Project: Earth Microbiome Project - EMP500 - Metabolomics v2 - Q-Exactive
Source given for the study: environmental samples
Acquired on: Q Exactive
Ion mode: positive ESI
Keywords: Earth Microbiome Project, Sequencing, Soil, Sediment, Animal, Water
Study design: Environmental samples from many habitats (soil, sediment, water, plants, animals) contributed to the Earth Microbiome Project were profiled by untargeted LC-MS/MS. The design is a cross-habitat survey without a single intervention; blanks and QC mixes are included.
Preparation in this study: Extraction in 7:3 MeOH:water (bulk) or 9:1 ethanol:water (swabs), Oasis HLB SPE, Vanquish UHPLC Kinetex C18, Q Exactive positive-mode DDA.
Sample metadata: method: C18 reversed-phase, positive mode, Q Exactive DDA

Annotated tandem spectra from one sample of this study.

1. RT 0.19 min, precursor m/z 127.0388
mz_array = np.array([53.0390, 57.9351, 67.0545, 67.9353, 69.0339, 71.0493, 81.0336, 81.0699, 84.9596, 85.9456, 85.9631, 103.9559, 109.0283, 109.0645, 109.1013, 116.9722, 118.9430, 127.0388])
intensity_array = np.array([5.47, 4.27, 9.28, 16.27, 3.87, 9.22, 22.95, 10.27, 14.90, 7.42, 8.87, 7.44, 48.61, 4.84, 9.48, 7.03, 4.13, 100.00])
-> Composition C6H7O3+; not identified further.
Peaks: 127.0388 C6H7O3+ precursor; 109.0283 C6H5O2+ (loss of H2O); 81.0336 C5H5O+ (loss of CH2O2); 71.0493 C4H7O+ (loss of C2O2); 69.0339 C4H5O+ (loss of C2H2O2); 53.0390 C4H5+ (loss of C2H2O3)

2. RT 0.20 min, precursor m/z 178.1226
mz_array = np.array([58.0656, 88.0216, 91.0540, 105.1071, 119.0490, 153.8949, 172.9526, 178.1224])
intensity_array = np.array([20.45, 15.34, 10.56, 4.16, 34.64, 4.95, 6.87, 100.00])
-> Composition C11H16NO+; not identified further.
Ranked candidates for C11H16NO [M]+: (3-formylphenyl)methyl-trimethylazanium, C[N+](C)(C)Cc1cccc(C=O)c1 (0.34); (2-formylphenyl)methyl-trimethylazanium, C[N+](C)(C)Cc1ccccc1C=O (0.27); trimethyl(phenacyl)azanium, C[N+](C)(C)CC(=O)c1ccccc1 (0.16); (4-formylphenyl)methyl-trimethylazanium, C[N+](C)(C)Cc1ccc(C=O)cc1 (0.04); none of these (0.19)
Peaks: 178.1224 C11H16NO+ precursor; 119.0490 C8H7O+ (loss of C3H9N); 91.0540 C7H7+ (loss of C4H9NO); 58.0656 C3H8N+

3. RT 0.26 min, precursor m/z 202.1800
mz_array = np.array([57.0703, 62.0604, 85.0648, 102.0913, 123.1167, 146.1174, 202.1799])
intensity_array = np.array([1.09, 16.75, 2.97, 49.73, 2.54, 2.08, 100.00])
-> Putatively 4-Hydroxy-1-(2-hydroxyethyl)-2,2,6,6-tetramethylpiperidine (C11H23NO2, [M+H]+): CC1(C)CC(O)CC(C)(C)N1CCO Isomers are not excluded.
Peaks: 202.1799 C11H24NO2+ precursor; 146.1174 C7H16NO2+ (loss of C4H8); 123.1167 C9H15+ (loss of C2H9NO2); 102.0913 C5H12NO+; 85.0648 C5H9O+; 62.0604 C2H8NO+

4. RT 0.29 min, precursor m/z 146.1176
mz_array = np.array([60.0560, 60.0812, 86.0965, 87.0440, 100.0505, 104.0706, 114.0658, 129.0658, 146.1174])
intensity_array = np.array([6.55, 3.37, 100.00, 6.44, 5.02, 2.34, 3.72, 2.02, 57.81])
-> Composition C7H16NO2+; not identified further. Class: Carboxylic acids and derivatives.
Peaks: 146.1174 C7H16NO2+ precursor; 87.0440 C4H7O2+ (loss of C3H9N); 86.0965 C5H12N+ (loss of C2H4O2)

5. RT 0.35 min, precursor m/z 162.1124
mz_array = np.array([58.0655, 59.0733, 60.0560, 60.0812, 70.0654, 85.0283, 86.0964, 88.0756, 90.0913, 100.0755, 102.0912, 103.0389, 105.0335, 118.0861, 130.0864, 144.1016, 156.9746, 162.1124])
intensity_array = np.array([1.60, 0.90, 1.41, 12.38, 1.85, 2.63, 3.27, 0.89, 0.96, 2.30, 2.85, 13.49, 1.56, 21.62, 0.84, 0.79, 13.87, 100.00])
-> Composition C7H16NO3+; not identified further.
Ranked candidates for C7H16NO3 [M]+: (1-carboxy-2-hydroxypropyl)-trimethylazanium, CC(O)C(C(=O)O)[N+](C)(C)C (0.07); C[N+](C)(C)CC(=O)OCCO (in silico) (0.05); none of these (0.88)
Peaks: 162.1124 C7H16NO3+ precursor; 118.0861 C5H12NO2+ (loss of C2H4O); 103.0389 C4H7O3+ (loss of C3H9N); 102.0912 C5H12NO+ (loss of C2H4O2); 100.0755 C5H10NO+ (loss of C2H6O2); 90.0913 C4H12NO+ (loss of C3H4O2); 88.0756 C4H10NO+ (loss of C3H6O2); 86.0964 C5H12N+ (loss of C2H4O3); 85.0283 C4H5O2+ (loss of C3H11NO); 70.0654 C4H8N+ (loss of C3H8O3); 60.0812 C3H10N+; 58.0655 C3H8N+

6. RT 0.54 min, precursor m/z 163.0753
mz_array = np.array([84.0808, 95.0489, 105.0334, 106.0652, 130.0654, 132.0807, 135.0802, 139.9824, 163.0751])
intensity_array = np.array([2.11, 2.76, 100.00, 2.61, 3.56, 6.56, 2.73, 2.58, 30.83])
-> C10H11O2+; most likely C10H10O2 as [M+H]+. No structure assigned.
Ranked candidates for C10H10O2 [M+H]+: Benzoylacetone, CC(=O)CC(=O)c1ccccc1 (0.30); Allyl benzoate, C=CCOC(=O)c1ccccc1 (0.19); 6-(furan-2-yl)hex-5-yn-2-one, CC(=O)CCC#Cc1ccco1 (0.13); none of these (0.38)
Peaks: 163.0751 C10H11O2+ precursor; 105.0334 C7H5O+ (loss of C3H6O)

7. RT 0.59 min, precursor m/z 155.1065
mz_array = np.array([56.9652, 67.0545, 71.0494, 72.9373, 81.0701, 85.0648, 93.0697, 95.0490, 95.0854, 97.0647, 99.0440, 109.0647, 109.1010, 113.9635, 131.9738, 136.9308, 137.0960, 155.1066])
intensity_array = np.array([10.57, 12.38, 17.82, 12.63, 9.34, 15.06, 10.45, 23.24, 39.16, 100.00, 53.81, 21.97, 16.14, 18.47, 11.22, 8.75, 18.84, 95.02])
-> Composition C9H15O2+; not identified further.
Peaks: 155.1066 C9H15O2+ precursor; 137.0960 C9H13O+ (loss of H2O); 109.1010 C8H13+ (loss of CH2O2); 109.0647 C7H9O+ (loss of C2H6O); 99.0440 C5H7O2+ (loss of C4H8); 97.0647 C6H9O+ (loss of C3H6O); 95.0854 C7H11+ (loss of C2H4O2); 95.0490 C6H7O+ (loss of C3H8O); 93.0697 C7H9+ (loss of C2H6O2); 85.0648 C5H9O+ (loss of C4H6O); 81.0701 C6H9+ (loss of C3H6O2); 71.0494 C4H7O+ (loss of C5H8O); 67.0545 C5H7+ (loss of C4H8O2)

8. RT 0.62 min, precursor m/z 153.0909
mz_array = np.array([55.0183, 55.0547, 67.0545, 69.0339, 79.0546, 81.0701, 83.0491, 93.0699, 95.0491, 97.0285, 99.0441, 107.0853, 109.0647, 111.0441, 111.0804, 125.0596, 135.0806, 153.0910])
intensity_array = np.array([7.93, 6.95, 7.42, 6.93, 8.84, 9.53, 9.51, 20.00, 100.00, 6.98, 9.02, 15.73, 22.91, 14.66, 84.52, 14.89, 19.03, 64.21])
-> Composition C9H13O2+; not identified further.
Peaks: 153.0910 C9H13O2+ precursor; 135.0806 C9H11O+ (loss of H2O); 125.0596 C7H9O2+ (loss of C2H4); 111.0804 C7H11O+ (loss of C2H2O); 111.0441 C6H7O2+ (loss of C3H6); 109.0647 C7H9O+ (loss of C2H4O); 107.0853 C8H11+ (loss of CH2O2); 99.0441 C5H7O2+ (loss of C4H6); 97.0285 C5H5O2+ (loss of C4H8); 95.0491 C6H7O+ (loss of C3H6O); 93.0699 C7H9+ (loss of C2H4O2); 83.0491 C5H7O+ (loss of C4H6O); 81.0701 C6H9+ (loss of C3H4O2); 79.0546 C6H7+ (loss of C3H6O2); 69.0339 C4H5O+ (loss of C5H8O); 67.0545 C5H7+ (loss of C4H6O2); 55.0547 C4H7+ (loss of C5H6O2); 55.0183 C3H3O+ (loss of C6H10O)

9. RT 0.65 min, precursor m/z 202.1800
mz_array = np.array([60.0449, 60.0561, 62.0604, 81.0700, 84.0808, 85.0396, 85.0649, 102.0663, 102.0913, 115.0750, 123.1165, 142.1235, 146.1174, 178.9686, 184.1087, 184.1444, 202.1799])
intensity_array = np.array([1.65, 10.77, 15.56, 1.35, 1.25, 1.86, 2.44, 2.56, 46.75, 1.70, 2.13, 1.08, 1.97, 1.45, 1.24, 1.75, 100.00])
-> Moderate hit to 4-Hydroxy-1-(2-hydroxyethyl)-2,2,6,6-tetramethylpiperidine, CC1(C)CC(O)CC(C)(C)N1CCO; C11H23NO2 as [M+H]+. The formula is firmer than the structure.
Peaks: 202.1799 C11H24NO2+ precursor; 146.1174 C7H16NO2+ (loss of C4H8); 123.1165 C9H15+ (loss of C2H9NO2); 102.0913 C5H12NO+; 85.0649 C5H9O+; 84.0808 C5H10N+; 81.0700 C6H9+; 62.0604 C2H8NO+

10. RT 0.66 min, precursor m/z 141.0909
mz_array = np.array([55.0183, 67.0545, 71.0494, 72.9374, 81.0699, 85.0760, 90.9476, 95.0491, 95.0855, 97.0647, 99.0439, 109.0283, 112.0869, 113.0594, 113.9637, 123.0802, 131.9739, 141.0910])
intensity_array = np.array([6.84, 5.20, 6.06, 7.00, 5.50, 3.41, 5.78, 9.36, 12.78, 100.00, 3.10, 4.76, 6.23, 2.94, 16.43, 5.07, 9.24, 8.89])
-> Composition C8H13O2+; not identified further.
Peaks: 141.0910 C8H13O2+ precursor; 123.0802 C8H11O+ (loss of H2O); 97.0647 C6H9O+ (loss of C2H4O); 95.0855 C7H11+ (loss of CH2O2); 95.0491 C6H7O+ (loss of C2H6O); 81.0699 C6H9+ (loss of C2H4O2); 71.0494 C4H7O+ (loss of C4H6O); 67.0545 C5H7+ (loss of C3H6O2); 55.0183 C3H3O+ (loss of C5H10O)

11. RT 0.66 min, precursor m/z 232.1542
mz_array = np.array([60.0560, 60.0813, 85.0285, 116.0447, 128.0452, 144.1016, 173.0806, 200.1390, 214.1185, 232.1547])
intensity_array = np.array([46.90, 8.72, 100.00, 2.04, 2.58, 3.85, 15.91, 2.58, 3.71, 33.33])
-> [M+H]+ of CAR 4:0, C11H21NO4 (rule-based lipid annotation). Branching and the place of the chain on the backbone are not determined.
Peaks: 232.1547 C11H22NO4+ precursor; 173.0806 C8H13O4+ (loss of C3H9N); 85.0285 C4H5O2+; 60.0813 C3H10N+

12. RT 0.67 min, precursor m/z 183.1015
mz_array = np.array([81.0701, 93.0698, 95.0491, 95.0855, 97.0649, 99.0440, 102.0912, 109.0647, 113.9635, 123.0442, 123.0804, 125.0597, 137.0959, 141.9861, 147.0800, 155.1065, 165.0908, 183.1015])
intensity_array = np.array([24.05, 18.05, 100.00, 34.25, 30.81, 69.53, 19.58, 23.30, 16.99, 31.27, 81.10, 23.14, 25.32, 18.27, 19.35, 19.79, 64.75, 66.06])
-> Composition C10H15O3+; not identified further.
Peaks: 183.1015 C10H15O3+ precursor; 165.0908 C10H13O2+ (loss of H2O); 155.1065 C9H15O2+ (loss of CO); 147.0800 C10H11O+ (loss of 2 H2O); 137.0959 C9H13O+ (loss of CH2O2); 125.0597 C7H9O2+ (loss of C3H6O); 123.0804 C8H11O+ (loss of C2H4O2); 123.0442 C7H7O2+ (loss of C3H8O); 109.0647 C7H9O+ (loss of C3H6O2); 99.0440 C5H7O2+ (loss of C5H8O); 97.0649 C6H9O+ (loss of C4H6O2); 95.0855 C7H11+ (loss of C3H4O3); 95.0491 C6H7O+ (loss of C4H8O2); 93.0698 C7H9+ (loss of C3H6O3); 81.0701 C6H9+

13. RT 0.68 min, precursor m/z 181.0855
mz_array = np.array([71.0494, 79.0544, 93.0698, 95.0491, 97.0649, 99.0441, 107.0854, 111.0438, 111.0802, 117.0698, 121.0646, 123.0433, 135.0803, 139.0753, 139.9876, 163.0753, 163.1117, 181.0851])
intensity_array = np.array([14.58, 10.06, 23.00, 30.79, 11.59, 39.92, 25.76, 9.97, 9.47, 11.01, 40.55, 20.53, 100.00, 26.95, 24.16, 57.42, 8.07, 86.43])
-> Composition C10H13O3+; not identified further.
Peaks: 181.0851 C10H13O3+ precursor; 163.0753 C10H11O2+ (loss of H2O); 139.0753 C8H11O2+ (loss of C2H2O); 135.0803 C9H11O+ (loss of CH2O2); 123.0433 C7H7O2+ (loss of C3H6O); 121.0646 C8H9O+ (loss of C2H4O2); 117.0698 C9H9+ (loss of CH2O2 + H2O); 111.0802 C7H11O+ (loss of C3H2O2); 111.0438 C6H7O2+ (loss of C4H6O); 107.0854 C8H11+ (loss of C2H2O3); 99.0441 C5H7O2+ (loss of C5H6O); 97.0649 C6H9O+ (loss of C4H4O2); 95.0491 C6H7O+ (loss of C4H6O2); 93.0698 C7H9+ (loss of C3H4O3); 79.0544 C6H7+; 71.0494 C4H7O+

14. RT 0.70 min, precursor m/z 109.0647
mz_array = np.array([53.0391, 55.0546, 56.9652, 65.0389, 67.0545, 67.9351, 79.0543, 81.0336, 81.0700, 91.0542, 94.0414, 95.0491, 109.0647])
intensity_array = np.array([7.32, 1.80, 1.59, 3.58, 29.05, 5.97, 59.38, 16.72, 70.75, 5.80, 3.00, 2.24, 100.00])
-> Composition C7H9O+; not identified further.
Peaks: 109.0647 C7H9O+ precursor; 91.0542 C7H7+ (loss of H2O); 81.0700 C6H9+ (loss of CO); 81.0336 C5H5O+ (loss of C2H4); 79.0543 C6H7+ (loss of CH2O); 67.0545 C5H7+ (loss of C2H2O); 65.0389 C5H5+ (loss of C2H4O); 53.0391 C4H5+ (loss of C3H4O)

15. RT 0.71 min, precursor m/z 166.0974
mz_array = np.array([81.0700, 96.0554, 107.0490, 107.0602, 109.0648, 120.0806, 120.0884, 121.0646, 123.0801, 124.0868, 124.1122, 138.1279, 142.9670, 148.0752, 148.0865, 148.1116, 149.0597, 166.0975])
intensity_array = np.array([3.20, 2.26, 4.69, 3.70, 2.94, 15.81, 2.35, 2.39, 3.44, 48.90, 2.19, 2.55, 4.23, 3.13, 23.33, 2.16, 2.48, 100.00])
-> C8H12N3O+; most likely C8H11N3O as [M+H]+. No structure assigned.
Ranked candidates for C8H11N3O [M+H]+: N-(4,6-dimethylpyrimidin-2-yl)acetamide, CC(=O)Nc1nc(C)cc(C)n1 (0.14); N-(2,4-diaminophenyl)acetamide, CC(=O)Nc1ccc(N)cc1N (0.03); none of these (0.83)
Peaks: 166.0975 C8H12N3O+ precursor; 148.0865 C8H10N3+ (loss of H2O); 124.0868 C6H10N3+ (loss of C2H2O); 109.0648 C7H9O+ (loss of CH3N3); 107.0602 C6H7N2+ (loss of C2H5NO); 107.0490 C7H7O+ (loss of CH5N3); 96.0554 C4H6N3+ (loss of C4H6O); 81.0700 C6H9+ (loss of C2H3N3O)

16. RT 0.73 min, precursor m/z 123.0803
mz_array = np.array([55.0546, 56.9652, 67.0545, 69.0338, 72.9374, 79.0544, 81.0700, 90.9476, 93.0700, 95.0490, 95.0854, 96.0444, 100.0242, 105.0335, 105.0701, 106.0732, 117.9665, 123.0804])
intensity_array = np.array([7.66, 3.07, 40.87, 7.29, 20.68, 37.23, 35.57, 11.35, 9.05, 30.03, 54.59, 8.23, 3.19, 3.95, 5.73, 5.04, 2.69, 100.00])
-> Composition C8H11O+; not identified further.
Peaks: 123.0804 C8H11O+ precursor; 105.0701 C8H9+ (loss of H2O); 95.0854 C7H11+ (loss of CO); 95.0490 C6H7O+ (loss of C2H4); 93.0700 C7H9+ (loss of CH2O); 81.0700 C6H9+ (loss of C2H2O); 79.0544 C6H7+ (loss of C2H4O); 69.0338 C4H5O+ (loss of C4H6); 67.0545 C5H7+ (loss of C3H4O); 55.0546 C4H7+ (loss of C4H4O)

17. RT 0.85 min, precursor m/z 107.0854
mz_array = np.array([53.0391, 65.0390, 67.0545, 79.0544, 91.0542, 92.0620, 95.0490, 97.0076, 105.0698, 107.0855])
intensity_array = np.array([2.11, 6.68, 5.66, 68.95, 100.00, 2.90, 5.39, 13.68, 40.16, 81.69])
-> Composition C8H11+; not identified further.
Peaks: 107.0855 C8H11+ precursor; 91.0542 C7H7+ (loss of CH4); 79.0544 C6H7+ (loss of C2H4); 67.0545 C5H7+ (loss of C3H4); 65.0390 C5H5+ (loss of C3H6)

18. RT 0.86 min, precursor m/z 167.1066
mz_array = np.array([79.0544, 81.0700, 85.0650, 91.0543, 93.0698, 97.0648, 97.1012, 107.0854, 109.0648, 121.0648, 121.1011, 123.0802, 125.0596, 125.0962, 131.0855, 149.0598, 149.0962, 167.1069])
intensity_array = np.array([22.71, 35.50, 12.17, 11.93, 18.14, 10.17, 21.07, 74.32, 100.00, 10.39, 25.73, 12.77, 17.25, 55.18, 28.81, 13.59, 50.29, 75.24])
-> Composition C10H15O2+; not identified further.
Peaks: 167.1069 C10H15O2+ precursor; 149.0962 C10H13O+ (loss of H2O); 131.0855 C10H11+ (loss of 2 H2O); 125.0962 C8H13O+ (loss of C2H2O); 125.0596 C7H9O2+ (loss of C3H6); 123.0802 C8H11O+ (loss of C2H4O); 121.0648 C8H9O+ (loss of C2H6O); 109.0648 C7H9O+ (loss of C3H6O); 107.0854 C8H11+ (loss of C2H4O2); 97.1012 C7H13+ (loss of C3H2O2); 97.0648 C6H9O+ (loss of C4H6O); 93.0698 C7H9+ (loss of C3H6O2); 91.0543 C7H7+ (loss of C3H8O2); 85.0650 C5H9O+ (loss of C5H6O); 81.0700 C6H9+ (loss of C4H6O2); 79.0544 C6H7+ (loss of C4H8O2)

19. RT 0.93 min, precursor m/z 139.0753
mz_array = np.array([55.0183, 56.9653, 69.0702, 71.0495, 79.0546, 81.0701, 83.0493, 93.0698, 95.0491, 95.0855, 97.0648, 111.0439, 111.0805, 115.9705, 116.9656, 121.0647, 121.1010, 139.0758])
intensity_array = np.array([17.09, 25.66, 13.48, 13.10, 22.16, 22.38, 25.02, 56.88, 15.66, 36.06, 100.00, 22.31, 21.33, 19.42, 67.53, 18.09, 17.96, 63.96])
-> Composition C8H11O2+; not identified further.
Peaks: 139.0758 C8H11O2+ precursor; 121.0647 C8H9O+ (loss of H2O); 111.0805 C7H11O+ (loss of CO); 111.0439 C6H7O2+ (loss of C2H4); 97.0648 C6H9O+ (loss of C2H2O); 95.0855 C7H11+ (loss of CO2); 95.0491 C6H7O+ (loss of C2H4O); 93.0698 C7H9+ (loss of CH2O2); 83.0493 C5H7O+ (loss of C3H4O); 81.0701 C6H9+ (loss of C2H2O2); 79.0546 C6H7+ (loss of C2H4O2); 71.0495 C4H7O+ (loss of C4H4O); 69.0702 C5H9+ (loss of C3H2O2); 55.0183 C3H3O+ (loss of C5H8O)

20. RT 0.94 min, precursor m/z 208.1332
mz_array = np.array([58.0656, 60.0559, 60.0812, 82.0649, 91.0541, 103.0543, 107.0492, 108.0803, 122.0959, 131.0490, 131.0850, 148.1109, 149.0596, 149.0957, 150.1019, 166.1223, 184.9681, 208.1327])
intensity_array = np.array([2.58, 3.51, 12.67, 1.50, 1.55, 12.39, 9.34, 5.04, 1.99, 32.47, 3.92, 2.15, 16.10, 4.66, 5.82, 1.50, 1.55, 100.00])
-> Composition C12H18NO2+; not identified further.
Peaks: 208.1327 C12H18NO2+ precursor; 166.1223 C10H16NO+ (loss of C2H2O); 149.0957 C10H13O+ (loss of C2H5NO); 149.0596 C9H9O2+ (loss of C3H9N); 131.0850 C10H11+ (loss of C2H7NO2); 131.0490 C9H7O+ (loss of C3H11NO); 122.0959 C8H12N+ (loss of C4H6O2); 108.0803 C7H10N+; 107.0492 C7H7O+; 103.0543 C8H7+; 91.0541 C7H7+; 82.0649 C5H8N+; 60.0812 C3H10N+; 58.0656 C3H8N+

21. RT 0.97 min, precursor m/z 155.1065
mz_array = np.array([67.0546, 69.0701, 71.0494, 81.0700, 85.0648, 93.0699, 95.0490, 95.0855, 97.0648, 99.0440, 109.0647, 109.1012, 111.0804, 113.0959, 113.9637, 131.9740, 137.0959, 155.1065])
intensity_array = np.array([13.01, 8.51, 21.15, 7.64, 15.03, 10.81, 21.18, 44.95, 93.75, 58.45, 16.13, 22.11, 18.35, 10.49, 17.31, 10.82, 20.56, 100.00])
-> Composition C9H15O2+; not identified further.
Peaks: 155.1065 C9H15O2+ precursor; 137.0959 C9H13O+ (loss of H2O); 113.0959 C7H13O+ (loss of C2H2O); 111.0804 C7H11O+ (loss of C2H4O); 109.1012 C8H13+ (loss of CH2O2); 109.0647 C7H9O+ (loss of C2H6O); 99.0440 C5H7O2+ (loss of C4H8); 97.0648 C6H9O+ (loss of C3H6O); 95.0855 C7H11+ (loss of C2H4O2); 95.0490 C6H7O+ (loss of C3H8O); 93.0699 C7H9+ (loss of C2H6O2); 85.0648 C5H9O+ (loss of C4H6O); 81.0700 C6H9+ (loss of C3H6O2); 71.0494 C4H7O+ (loss of C5H8O); 69.0701 C5H9+ (loss of C4H6O2); 67.0546 C5H7+ (loss of C4H8O2)

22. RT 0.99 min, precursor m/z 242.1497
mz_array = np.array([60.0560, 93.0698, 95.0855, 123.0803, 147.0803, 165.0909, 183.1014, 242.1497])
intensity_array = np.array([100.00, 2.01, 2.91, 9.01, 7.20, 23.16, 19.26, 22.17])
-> C11H20N3O3+; most likely C11H19N3O3 as [M+H]+. No structure assigned.
Peaks: 242.1497 C11H20N3O3+ precursor; 183.1014 C10H15O3+ (loss of CH5N3); 165.0909 C10H13O2+ (loss of CH7N3O); 147.0803 C10H11O+ (loss of CH9N3O2); 123.0803 C8H11O+

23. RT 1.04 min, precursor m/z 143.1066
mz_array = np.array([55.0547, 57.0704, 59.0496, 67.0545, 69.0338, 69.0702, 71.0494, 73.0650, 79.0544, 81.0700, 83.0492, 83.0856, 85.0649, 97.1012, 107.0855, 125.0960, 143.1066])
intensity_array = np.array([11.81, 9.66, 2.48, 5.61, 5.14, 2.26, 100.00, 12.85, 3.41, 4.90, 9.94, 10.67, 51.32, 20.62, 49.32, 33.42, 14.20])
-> Composition C8H15O2+; not identified further.
Peaks: 143.1066 C8H15O2+ precursor; 125.0960 C8H13O+ (loss of H2O); 107.0855 C8H11+ (loss of 2 H2O); 97.1012 C7H13+ (loss of CH2O2); 85.0649 C5H9O+ (loss of C3H6O); 83.0856 C6H11+ (loss of C2H4O2); 83.0492 C5H7O+ (loss of C3H8O); 81.0700 C6H9+ (loss of C2H6O2); 73.0650 C4H9O+ (loss of C4H6O); 71.0494 C4H7O+ (loss of C4H8O); 69.0338 C4H5O+ (loss of C4H10O); 67.0545 C5H7+ (loss of C3H8O2); 57.0704 C4H9+ (loss of C4H6O2); 55.0547 C4H7+ (loss of C4H8O2)

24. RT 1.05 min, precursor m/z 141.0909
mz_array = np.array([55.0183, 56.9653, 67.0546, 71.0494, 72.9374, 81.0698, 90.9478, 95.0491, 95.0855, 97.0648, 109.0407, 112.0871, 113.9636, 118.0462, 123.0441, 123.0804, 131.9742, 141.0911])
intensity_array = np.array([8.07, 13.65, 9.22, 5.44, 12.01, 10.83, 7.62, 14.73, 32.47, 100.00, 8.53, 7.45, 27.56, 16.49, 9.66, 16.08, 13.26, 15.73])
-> Composition C8H13O2+; not identified further.
Ranked candidates for C8H12O2 [M+H]+: Vinylcyclohexene dioxide, C1CC2OC2CC1C1CO1 (0.10); 2-(7-oxabicyclo[4.1.0]heptan-2-yl)acetaldehyde, O=CCC1CCCC2OC12 (0.07); 5-hydroxy-2,3-dimethylcyclohex-2-en-1-one, CC1=C(C)C(=O)CC(O)C1 (0.05); none of these (0.78)
Peaks: 141.0911 C8H13O2+ precursor; 123.0804 C8H11O+ (loss of H2O); 97.0648 C6H9O+ (loss of C2H4O); 95.0855 C7H11+ (loss of CH2O2); 95.0491 C6H7O+ (loss of C2H6O); 81.0698 C6H9+ (loss of C2H4O2); 71.0494 C4H7O+ (loss of C4H6O); 67.0546 C5H7+ (loss of C3H6O2); 55.0183 C3H3O+ (loss of C5H10O)

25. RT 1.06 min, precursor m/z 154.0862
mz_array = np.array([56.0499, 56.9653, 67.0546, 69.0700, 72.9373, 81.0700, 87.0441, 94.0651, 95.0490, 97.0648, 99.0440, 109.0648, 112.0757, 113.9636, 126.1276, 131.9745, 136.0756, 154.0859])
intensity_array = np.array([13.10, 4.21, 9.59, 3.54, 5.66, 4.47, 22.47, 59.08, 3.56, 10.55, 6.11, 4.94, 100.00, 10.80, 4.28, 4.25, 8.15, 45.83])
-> Composition C8H12NO2+; not identified further.
Peaks: 154.0859 C8H12NO2+ precursor; 136.0756 C8H10NO+ (loss of H2O); 112.0757 C6H10NO+ (loss of C2H2O); 109.0648 C7H9O+ (loss of CH3NO); 99.0440 C5H7O2+ (loss of C3H5N); 97.0648 C6H9O+ (loss of C2H3NO); 94.0651 C6H8N+ (loss of C2H4O2); 87.0441 C4H7O2+ (loss of C4H5N); 81.0700 C6H9+ (loss of C2H3NO2); 67.0546 C5H7+ (loss of C3H5NO2); 56.0499 C3H6N+ (loss of C5H6O2)

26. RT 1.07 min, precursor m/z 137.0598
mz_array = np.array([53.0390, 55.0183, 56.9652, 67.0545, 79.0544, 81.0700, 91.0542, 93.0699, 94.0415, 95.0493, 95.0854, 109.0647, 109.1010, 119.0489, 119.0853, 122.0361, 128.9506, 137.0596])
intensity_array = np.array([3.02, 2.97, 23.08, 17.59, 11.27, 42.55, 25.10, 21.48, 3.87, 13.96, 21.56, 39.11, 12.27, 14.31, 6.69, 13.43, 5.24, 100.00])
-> Composition C8H9O2+; not identified further.
Peaks: 137.0596 C8H9O2+ precursor; 122.0361 C7H6O2+•; 119.0489 C8H7O+ (loss of H2O); 109.0647 C7H9O+ (loss of CO); 95.0493 C6H7O+ (loss of C2H2O); 93.0699 C7H9+ (loss of CO2); 91.0542 C7H7+ (loss of CH2O2); 81.0700 C6H9+ (loss of C2O2); 79.0544 C6H7+ (loss of C2H2O2); 67.0545 C5H7+ (loss of C3H2O2); 55.0183 C3H3O+ (loss of C5H6O); 53.0390 C4H5+ (loss of C4H4O2)

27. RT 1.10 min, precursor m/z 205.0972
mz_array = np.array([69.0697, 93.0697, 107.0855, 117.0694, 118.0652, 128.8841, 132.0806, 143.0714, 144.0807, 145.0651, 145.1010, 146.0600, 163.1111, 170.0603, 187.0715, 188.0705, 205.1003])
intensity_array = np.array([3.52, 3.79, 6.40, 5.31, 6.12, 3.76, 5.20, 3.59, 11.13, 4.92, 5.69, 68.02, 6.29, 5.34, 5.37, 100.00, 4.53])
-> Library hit: Tryptophan; C11H12N2O2; [M+H]+; [nH]1cc(CC(N)C(=O)O)c2ccccc12. Alternative with the same formula: O=C(O)CNCc1c[nH]c2ccccc12.
Peaks: 188.0705 C11H10NO2+ (loss of NH3); 170.0603 C11H8NO+ (loss of H2O + NH3); 146.0600 C9H8NO+ (loss of C2H5NO); 144.0807 C10H10N+ (loss of CH3NO2); 132.0806 C9H10N+ (loss of C2H3NO2); 118.0652 C8H8N+ (loss of C3H5NO2)

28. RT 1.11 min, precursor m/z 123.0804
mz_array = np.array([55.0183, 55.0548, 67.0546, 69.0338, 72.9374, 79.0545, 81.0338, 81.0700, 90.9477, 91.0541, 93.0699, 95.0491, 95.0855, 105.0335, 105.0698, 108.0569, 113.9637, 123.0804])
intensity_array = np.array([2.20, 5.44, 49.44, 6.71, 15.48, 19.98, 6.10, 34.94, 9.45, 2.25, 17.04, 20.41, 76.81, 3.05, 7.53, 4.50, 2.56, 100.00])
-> Composition C8H11O+; not identified further.
Peaks: 123.0804 C8H11O+ precursor; 105.0698 C8H9+ (loss of H2O); 95.0855 C7H11+ (loss of CO); 95.0491 C6H7O+ (loss of C2H4); 93.0699 C7H9+ (loss of CH2O); 81.0700 C6H9+ (loss of C2H2O); 81.0338 C5H5O+ (loss of C3H6); 79.0545 C6H7+ (loss of C2H4O); 69.0338 C4H5O+ (loss of C4H6); 67.0546 C5H7+ (loss of C3H4O); 55.0548 C4H7+ (loss of C4H4O)

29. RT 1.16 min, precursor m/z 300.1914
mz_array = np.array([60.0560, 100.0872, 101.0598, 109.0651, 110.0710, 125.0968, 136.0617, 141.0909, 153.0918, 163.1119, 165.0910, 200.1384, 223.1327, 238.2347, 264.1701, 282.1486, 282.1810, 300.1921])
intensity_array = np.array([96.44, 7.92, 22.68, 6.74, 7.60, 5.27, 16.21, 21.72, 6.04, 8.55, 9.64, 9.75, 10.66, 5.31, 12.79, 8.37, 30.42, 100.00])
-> Best ion formula, uncertain: C14H26N3O4+.
Ranked candidates for C14H25N3O4 [M+H]+: CC(C)(C)OC(=O)N=C(N)NC(=O)CCC(=O)C(C)(C)C (0.13); none of these (0.87)
Peaks: 300.1921 C14H26N3O4+ precursor; 282.1810 C14H24N3O3+ (loss of H2O); 264.1701 C14H22N3O2+ (loss of 2 H2O); 223.1327 C13H19O3+ (loss of CH7N3O); 200.1384 C9H18N3O2+; 165.0910 C10H13O2+; 163.1119 C11H15O+; 153.0918 C9H13O2+; 141.0909 C8H13O2+; 125.0968 C8H13O+; 110.0710 C5H8N3+; 109.0651 C7H9O+; 101.0598 C5H9O2+; 100.0872 C4H10N3+
